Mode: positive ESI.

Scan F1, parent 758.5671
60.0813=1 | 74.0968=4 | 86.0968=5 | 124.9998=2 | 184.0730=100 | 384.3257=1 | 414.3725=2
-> phosphatidylcholine; PC 34:2; C42H80NO8P; [M+H]+. RT 733 s. Collision energy 30.
Peak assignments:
  86.0968: C5H12N+
  184.0730: C5H15NO4P+

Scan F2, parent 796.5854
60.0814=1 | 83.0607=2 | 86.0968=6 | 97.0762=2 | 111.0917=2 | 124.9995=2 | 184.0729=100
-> Ion formula C45H83NO8P+; adduct and structure open. Likely class: Glycerophospholipids. RT 733 s. Collision energy 30.
Peak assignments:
  86.0968: C5H12N+
  184.0729: C5H15NO4P+

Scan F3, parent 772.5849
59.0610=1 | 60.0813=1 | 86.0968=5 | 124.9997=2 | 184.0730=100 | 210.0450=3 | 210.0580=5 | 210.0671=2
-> Ion formula C43H83NO8P+; adduct and structure open. RT 734 s. Collision energy 30.
Peak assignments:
  86.0968: C5H12N+
  184.0730: C5H15NO4P+

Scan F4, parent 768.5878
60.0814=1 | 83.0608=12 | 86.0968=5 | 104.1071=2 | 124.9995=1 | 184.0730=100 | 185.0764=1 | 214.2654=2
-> Lipid: PC O-36:4 (C44H82NO7P, [M+H]+). RT 736 s. Collision energy 30.
Peak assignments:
  86.0968: C5H12N+
  184.0730: C5H15NO4P+

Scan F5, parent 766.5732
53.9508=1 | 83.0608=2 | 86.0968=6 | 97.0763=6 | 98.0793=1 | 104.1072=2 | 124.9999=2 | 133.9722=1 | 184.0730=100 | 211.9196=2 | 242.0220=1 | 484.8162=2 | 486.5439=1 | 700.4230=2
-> Lipid: PC O-36:5 (C44H80NO7P, [M+H]+). RT 736 s. Collision energy 30.
Peak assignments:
  86.0968: C5H12N+
  184.0730: C5H15NO4P+

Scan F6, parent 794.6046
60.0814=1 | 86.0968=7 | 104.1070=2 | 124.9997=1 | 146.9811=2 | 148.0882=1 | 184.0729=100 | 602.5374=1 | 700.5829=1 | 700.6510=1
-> Level 3: PC O-38:5 | C46H84NO7P | [M+H]+. RT 737 s. Collision energy 30.
Peak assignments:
  86.0968: C5H12N+
  184.0729: C5H15NO4P+

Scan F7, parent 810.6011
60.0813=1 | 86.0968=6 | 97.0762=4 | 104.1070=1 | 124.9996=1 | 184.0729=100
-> PC 38:4, C46H84NO8P, [M+H]+; phosphatidylcholine by its class-specific fragments. RT 738 s. Collision energy 30.
Peak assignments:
  86.0968: C5H12N+
  184.0729: C5H15NO4P+

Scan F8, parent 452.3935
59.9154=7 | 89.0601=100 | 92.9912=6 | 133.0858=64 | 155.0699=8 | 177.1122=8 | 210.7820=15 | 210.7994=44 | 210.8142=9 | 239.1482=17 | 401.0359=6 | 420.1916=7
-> C24H54NO6+; most likely C24H50O6 as [M+NH4]+. No structure assigned. RT 738 s. Collision energy 30.
Candidates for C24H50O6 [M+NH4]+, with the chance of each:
  CCCCCCCCCCCCCCOCCOCCOCCOCCOCCO, p=0.30
  CCCCCCCCCCCCC(C)OCCOCCOCCOCCOCCO (in silico), p=0.06
  CCCCCCCCCCCC(CC)OCCOCCOCCOCCOCCO (in silico), p=0.03
  something else, p=0.61
Peak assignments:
  155.0699: C8H11O3+
  239.1482: C10H23O6+

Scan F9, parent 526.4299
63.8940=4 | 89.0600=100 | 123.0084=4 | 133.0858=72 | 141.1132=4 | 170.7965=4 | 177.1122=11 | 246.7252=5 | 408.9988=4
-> C27H60NO8+; most likely C27H56O8 as [M+NH4]+. No structure assigned. RT 742 s. Collision energy 30.
Candidates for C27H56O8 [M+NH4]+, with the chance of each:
  CCCCCCCCCCCCCOCCOCCOCCOCCOCCOCCOCCO, p=0.19
  CCCCCCCCCCCC(C)OCCOCCOCCOCCOCCOCCOCCO (in silico), p=0.10
  something else, p=0.71

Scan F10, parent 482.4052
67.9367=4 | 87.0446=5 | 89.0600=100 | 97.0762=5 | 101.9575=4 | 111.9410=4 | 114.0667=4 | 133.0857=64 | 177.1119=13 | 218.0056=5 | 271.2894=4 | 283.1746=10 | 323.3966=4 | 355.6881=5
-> C25H56NO7+; most likely C25H52O7 as [M+NH4]+. No structure assigned. RT 743 s. Collision energy 30.
Candidates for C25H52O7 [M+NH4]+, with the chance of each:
  CCCCCCCCCCCCCOCCOCCOCCOCCOCCOCCO, p=0.28
  CCCCCCCCCCCC(C)OCCOCCOCCOCCOCCOCCO (in silico), p=0.06
  something else, p=0.66
Peak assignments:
  87.0446: C4H7O2+
  283.1746: C12H27O7+ (C13H29N lost)

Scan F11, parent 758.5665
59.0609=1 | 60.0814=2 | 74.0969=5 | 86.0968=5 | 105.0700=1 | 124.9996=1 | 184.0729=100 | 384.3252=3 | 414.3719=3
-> [M+H]+ of PC 34:2, C42H80NO8P (rule-based lipid annotation). RT 743 s. Collision energy 30.
Peak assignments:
  74.0969: C4H12N+
  86.0968: C5H12N+
  184.0729: C5H15NO4P+

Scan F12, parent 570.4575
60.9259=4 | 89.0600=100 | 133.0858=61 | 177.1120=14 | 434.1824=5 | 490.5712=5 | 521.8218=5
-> C29H64NO9+; most likely C29H60O9 as [M+NH4]+. No structure assigned. RT 743 s. Collision energy 30.
Candidates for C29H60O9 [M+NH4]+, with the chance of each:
  CCCCCCCCCCCC(C)OCCOCCOCCOCCOCCOCCOCCOCCO, p=0.26
  CCCCCCCCCCCCCOCCOCCOCCOCCOCCOCCOCCOCCO, p=0.14
  CCCCCCCCCCC(CC)OCCOCCOCCOCCOCCOCCOCCOCCO (in silico), p=0.04
  CCCCCCC(CCCCCC)OCCOCCOCCOCCOCCOCCOCCOCCO (in silico), p=0.03
  something else, p=0.53
Peak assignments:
  89.0600: C4H9O2+
  133.0858: C6H13O3+
  177.1120: C8H17O4+

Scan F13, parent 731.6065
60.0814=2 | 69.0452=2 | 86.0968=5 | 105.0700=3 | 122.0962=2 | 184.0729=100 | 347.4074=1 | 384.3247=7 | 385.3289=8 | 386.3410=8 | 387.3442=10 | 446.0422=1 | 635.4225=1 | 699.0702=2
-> Level 3: SM 36:1;O2 | C41H83N2O6P | [M+H]+. RT 745 s. Collision energy 30.
Peak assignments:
  86.0968: C5H12N+
  184.0729: C5H15NO4P+
  386.3410: C26H44NO+

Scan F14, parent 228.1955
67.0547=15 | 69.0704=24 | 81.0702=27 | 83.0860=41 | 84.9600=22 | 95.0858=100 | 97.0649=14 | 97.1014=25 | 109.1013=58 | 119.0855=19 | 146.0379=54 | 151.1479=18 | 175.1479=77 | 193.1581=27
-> Ion formula C13H26NO2+; adduct and structure open. RT 745 s. Collision energy 30.
Peak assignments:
  67.0547: C5H7+ (C8H19NO2 lost)
  69.0704: C5H9+ (C8H17NO2 lost)
  81.0702: C6H9+ (C7H17NO2 lost)
  83.0860: C6H11+ (C7H15NO2 lost)
  95.0858: C7H11+ (C6H15NO2 lost)
  97.0649: C6H9O+ (C7H17NO lost)
  97.1014: C7H13+ (C6H13NO2 lost)
  109.1013: C8H13+ (C5H13NO2 lost)
  119.0855: C9H11+ (C4H15NO2 lost)
  151.1479: C11H19+ (C2H7NO2 lost)
  175.1479: C13H19+ (2 H2O + NH3 lost)
  193.1581: C13H21O+ (H2O + NH3 lost)

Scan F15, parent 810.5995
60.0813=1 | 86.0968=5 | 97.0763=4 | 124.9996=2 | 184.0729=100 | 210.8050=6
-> phosphatidylcholine; PC 38:4; C46H84NO8P; [M+H]+. RT 748 s. Collision energy 30.
Peak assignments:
  86.0968: C5H12N+
  184.0729: C5H15NO4P+

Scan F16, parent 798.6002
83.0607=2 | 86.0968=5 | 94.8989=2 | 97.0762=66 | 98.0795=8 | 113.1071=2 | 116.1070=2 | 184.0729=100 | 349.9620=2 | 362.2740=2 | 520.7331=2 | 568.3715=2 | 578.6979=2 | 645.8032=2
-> C45H85NO8P+; most likely C45H84NO8P as [M+H]+. No structure assigned. RT 751 s. Collision energy 30.
Peak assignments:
  86.0968: C5H12N+
  184.0729: C5H15NO4P+

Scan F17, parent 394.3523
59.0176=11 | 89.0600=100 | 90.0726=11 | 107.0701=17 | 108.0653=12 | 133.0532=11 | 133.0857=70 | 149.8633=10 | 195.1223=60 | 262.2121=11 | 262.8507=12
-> C21H48NO5+; most likely C21H44O5 as [M+NH4]+. No structure assigned. Likely class: Organooxygen compounds. RT 752 s. Collision energy 30.
Candidates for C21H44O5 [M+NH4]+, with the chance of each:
  2-[2-[2-(2-tridecoxyethoxy)ethoxy]ethoxy]ethanol, CCCCCCCCCCCCCOCCOCCOCCOCCO, p=0.09
  2-[2-[2-(2-tridecan-7-yloxyethoxy)ethoxy]ethoxy]ethanol, CCCCCCC(CCCCCC)OCCOCCOCCOCCO, p=0.06
  CCCCCCCCCCCC(C)OCCOCCOCCOCCO (in silico), p=0.04
  something else, p=0.81
Peak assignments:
  107.0701: C4H11O3+
  195.1223: C8H19O5+ (C13H29N lost)

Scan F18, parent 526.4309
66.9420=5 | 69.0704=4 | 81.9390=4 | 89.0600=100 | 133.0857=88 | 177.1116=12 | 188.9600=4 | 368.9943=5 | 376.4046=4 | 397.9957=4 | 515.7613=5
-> C27H60NO8+; most likely C27H56O8 as [M+NH4]+. No structure assigned. RT 752 s. Collision energy 30.
Candidates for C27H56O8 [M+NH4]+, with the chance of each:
  CCCCCCCCCCCCCOCCOCCOCCOCCOCCOCCOCCO, p=0.19
  CCCCCCCCCCCC(C)OCCOCCOCCOCCOCCOCCOCCO (in silico), p=0.10
  something else, p=0.71
Peak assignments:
  69.0704: C5H9+

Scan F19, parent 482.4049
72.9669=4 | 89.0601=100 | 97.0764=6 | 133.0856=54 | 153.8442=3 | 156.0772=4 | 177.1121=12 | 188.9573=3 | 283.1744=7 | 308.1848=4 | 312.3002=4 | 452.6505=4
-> C25H56NO7+; most likely C25H52O7 as [M+NH4]+. No structure assigned. RT 753 s. Collision energy 30.
Candidates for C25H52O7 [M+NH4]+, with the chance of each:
  CCCCCCCCCCCCCOCCOCCOCCOCCOCCOCCO, p=0.28
  CCCCCCCCCCCC(C)OCCOCCOCCOCCOCCOCCO (in silico), p=0.06
  something else, p=0.66
Peak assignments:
  283.1744: C12H27O7+ (C13H29N lost)

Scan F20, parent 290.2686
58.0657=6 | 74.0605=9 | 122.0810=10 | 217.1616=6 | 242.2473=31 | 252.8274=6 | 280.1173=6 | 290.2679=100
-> Ion formula C16H36NO3+; adduct and structure open. RT 753 s. Collision energy 30.
Candidates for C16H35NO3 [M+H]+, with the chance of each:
  N,N-bis(2-hydroxyethyl)dodecan-1-amine oxide, CCCCCCCCCCCC[N+]([O-])(CCO)CCO, p=0.32
  something else, p=0.68
Peak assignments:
  58.0657: C3H8N+
  74.0605: C3H8NO+
  122.0810: C4H12NO3+ (C12H24 lost)
  242.2473: C15H32NO+ (CH4O2 lost)
  290.2679: precursor

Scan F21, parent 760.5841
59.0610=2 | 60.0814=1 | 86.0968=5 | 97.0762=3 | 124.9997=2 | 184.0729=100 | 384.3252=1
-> Lipid: PC 34:1 (C42H82NO8P, [M+H]+). RT 754 s. Collision energy 30.
Peak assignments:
  86.0968: C5H12N+
  184.0729: C5H15NO4P+

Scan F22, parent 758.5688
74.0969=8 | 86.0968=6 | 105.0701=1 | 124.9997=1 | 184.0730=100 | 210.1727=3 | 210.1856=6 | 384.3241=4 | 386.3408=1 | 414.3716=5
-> phosphatidylcholine; PC 34:2; C42H80NO8P; [M+H]+. RT 754 s. Collision energy 30.
Peak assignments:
  74.0969: C4H12N+
  86.0968: C5H12N+
  184.0730: C5H15NO4P+
  210.1856: C13H24NO+

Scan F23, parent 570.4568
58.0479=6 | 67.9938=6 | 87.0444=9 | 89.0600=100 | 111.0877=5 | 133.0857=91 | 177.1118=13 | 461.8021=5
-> C29H64NO9+; most likely C29H60O9 as [M+NH4]+. No structure assigned. RT 754 s. Collision energy 30.
Candidates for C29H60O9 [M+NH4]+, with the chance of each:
  CCCCCCCCCCCC(C)OCCOCCOCCOCCOCCOCCOCCOCCO, p=0.26
  CCCCCCCCCCCCCOCCOCCOCCOCCOCCOCCOCCOCCO, p=0.14
  CCCCCCCCCCC(CC)OCCOCCOCCOCCOCCOCCOCCOCCO (in silico), p=0.04
  CCCCCCC(CCCCCC)OCCOCCOCCOCCOCCOCCOCCOCCO (in silico), p=0.03
  something else, p=0.53
Peak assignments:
  87.0444: C4H7O2+
  89.0600: C4H9O2+
  133.0857: C6H13O3+
  177.1118: C8H17O4+

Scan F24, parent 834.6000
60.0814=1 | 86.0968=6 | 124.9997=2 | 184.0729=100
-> Lipid PC 40:6 (C48H84NO8P, [M+H]+); chains and positions are not fixed. RT 754 s. Collision energy 30.
Peak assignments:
  86.0968: C5H12N+
  184.0729: C5H15NO4P+

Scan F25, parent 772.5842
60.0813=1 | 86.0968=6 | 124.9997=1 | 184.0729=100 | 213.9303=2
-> Ion formula C43H83NO8P+; adduct and structure open. Likely class: Glycerophospholipids. RT 754 s. Collision energy 30.
Peak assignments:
  86.0968: C5H12N+
  184.0729: C5H15NO4P+

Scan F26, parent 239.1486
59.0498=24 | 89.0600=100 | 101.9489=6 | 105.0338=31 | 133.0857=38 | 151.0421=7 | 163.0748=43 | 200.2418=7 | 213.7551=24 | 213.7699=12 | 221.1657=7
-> C10H23O6+; most likely C10H22O6 as [M+H]+. No structure assigned. RT 754 s. Collision energy 30.
Candidates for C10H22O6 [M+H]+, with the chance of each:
  pentaethylene glycol, OCCOCCOCCOCCOCCO, p=0.30
  something else, p=0.70
Peak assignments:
  59.0498: C3H7O+ (C7H16O5 lost)
  89.0600: C4H9O2+ (C6H14O4 lost)
  105.0338: C7H5O+ (C3H18O5 lost)
  133.0857: C6H13O3+ (C4H10O3 lost)

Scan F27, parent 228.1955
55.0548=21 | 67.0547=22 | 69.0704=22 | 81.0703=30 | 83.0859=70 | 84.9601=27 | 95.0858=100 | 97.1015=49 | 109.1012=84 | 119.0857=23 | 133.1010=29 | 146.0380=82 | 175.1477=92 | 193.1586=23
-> Ion formula C13H26NO2+; adduct and structure open. RT 756 s. Collision energy 30.
Peak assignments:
  55.0548: C4H7+ (C9H19NO2 lost)
  67.0547: C5H7+ (C8H19NO2 lost)
  69.0704: C5H9+ (C8H17NO2 lost)
  81.0703: C6H9+ (C7H17NO2 lost)
  83.0859: C6H11+ (C7H15NO2 lost)
  95.0858: C7H11+ (C6H15NO2 lost)
  97.1015: C7H13+ (C6H13NO2 lost)
  109.1012: C8H13+ (C5H13NO2 lost)
  119.0857: C9H11+ (C4H15NO2 lost)
  133.1010: C10H13+ (C3H13NO2 lost)
  175.1477: C13H19+ (2 H2O + NH3 lost)
  193.1586: C13H21O+ (H2O + NH3 lost)

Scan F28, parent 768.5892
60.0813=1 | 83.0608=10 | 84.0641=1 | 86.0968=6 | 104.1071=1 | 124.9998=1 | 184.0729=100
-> ether phosphatidylcholine; PC O-36:4; C44H82NO7P; [M+H]+. Sum composition; the individual chains are not resolved. RT 757 s. Collision energy 30.
Peak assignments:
  86.0968: C5H12N+
  184.0729: C5H15NO4P+

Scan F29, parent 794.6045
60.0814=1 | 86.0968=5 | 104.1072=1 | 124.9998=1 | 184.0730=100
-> Level 3: PC O-38:5 | C46H84NO7P | [M+H]+. Only the total of carbons and double bonds is known. RT 758 s. Collision energy 30.
Peak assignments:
  86.0968: C5H12N+
  184.0730: C5H15NO4P+

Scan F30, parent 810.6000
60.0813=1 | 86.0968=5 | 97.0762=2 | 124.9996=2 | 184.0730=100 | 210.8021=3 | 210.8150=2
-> phosphatidylcholine; PC 38:4; C46H84NO8P; [M+H]+. Sum composition; the individual chains are not resolved. RT 759 s. Collision energy 30.
Peak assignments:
  86.0968: C5H12N+
  184.0730: C5H15NO4P+

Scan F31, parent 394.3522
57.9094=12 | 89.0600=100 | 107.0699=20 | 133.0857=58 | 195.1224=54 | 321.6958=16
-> C21H48NO5+; most likely C21H44O5 as [M+NH4]+. No structure assigned. Likely class: Organooxygen compounds. RT 762 s. Collision energy 30.
Candidates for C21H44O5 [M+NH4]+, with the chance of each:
  2-[2-[2-(2-tridecoxyethoxy)ethoxy]ethoxy]ethanol, CCCCCCCCCCCCCOCCOCCOCCOCCO, p=0.09
  2-[2-[2-(2-tridecan-7-yloxyethoxy)ethoxy]ethoxy]ethanol, CCCCCCC(CCCCCC)OCCOCCOCCOCCO, p=0.06
  CCCCCCCCCCCC(C)OCCOCCOCCOCCO (in silico), p=0.04
  something else, p=0.81
Peak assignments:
  107.0699: C4H11O3+
  195.1224: C8H19O5+ (C13H29N lost)

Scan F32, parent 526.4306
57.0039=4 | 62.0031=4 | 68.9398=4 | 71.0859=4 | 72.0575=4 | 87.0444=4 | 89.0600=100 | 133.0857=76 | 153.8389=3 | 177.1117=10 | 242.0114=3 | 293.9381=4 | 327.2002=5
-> C27H60NO8+; most likely C27H56O8 as [M+NH4]+. No structure assigned. RT 763 s. Collision energy 30.
Candidates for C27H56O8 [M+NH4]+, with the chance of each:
  CCCCCCCCCCCCCOCCOCCOCCOCCOCCOCCOCCO, p=0.19
  CCCCCCCCCCCC(C)OCCOCCOCCOCCOCCOCCOCCO (in silico), p=0.10
  something else, p=0.71
Peak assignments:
  71.0859: C5H11+
  87.0444: C4H7O2+

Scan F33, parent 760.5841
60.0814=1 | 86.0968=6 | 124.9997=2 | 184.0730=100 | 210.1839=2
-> Fragments are those of a phosphatidylcholine. Mass fits PC 34:1, C42H82NO8P, as [M+H]+. Sum composition; the individual chains are not resolved. RT 764 s. Collision energy 30.
Peak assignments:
  86.0968: C5H12N+
  184.0730: C5H15NO4P+

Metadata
Acquired on: Thermo Q Exactive HF-X Orbitrap
Sample: run type: pooled QC; method: reversed phase C30, polarity switching; material: Blood (plasma); sample source: Plasma VLDL Fraction; sec fraction: QC Pool; chromatography: Reversed phase; Thermo Accucore C30 (150 x 2.1 mm, 2.6 µm)
Data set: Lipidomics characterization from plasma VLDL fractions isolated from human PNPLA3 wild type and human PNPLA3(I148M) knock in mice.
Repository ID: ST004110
